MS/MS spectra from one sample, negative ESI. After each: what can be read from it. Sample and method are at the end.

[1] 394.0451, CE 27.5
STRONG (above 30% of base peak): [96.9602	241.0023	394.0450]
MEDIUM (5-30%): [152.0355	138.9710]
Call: Main product ions: 241.0023 C6H9O8S-, 96.9602 HO4S-. C13H16NO11S-; most likely C13H17NO11S as [M-H]-. No structure assigned. Likely class: Organooxygen compounds. (p = 0.98).

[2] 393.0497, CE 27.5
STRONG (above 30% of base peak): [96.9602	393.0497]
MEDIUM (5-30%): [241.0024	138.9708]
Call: Assigned ions: 241.0024 C6H9O8S-, 138.9708 C2H3O5S-, 96.9602 HO4S-. C14H17O11S-; most likely C14H18O11S as [M-H]-. No structure assigned. Likely class: Organooxygen compounds. (p = 0.99).

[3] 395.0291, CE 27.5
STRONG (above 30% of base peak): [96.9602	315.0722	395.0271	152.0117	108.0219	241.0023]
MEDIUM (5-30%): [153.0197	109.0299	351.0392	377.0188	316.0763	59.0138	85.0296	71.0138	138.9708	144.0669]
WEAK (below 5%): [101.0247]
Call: Main product ions: 315.0722 C13H15O9-, 96.9602 HO4S-. Ion formula C13H15O12S-; adduct and structure open. (p = 0.98).

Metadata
Species named by the depositors: Pithecellobium dulce
MS platform: Q Exactive
Title: Reference metabolome of Pithecellobium dulce, several tissues, redundant spectra removed
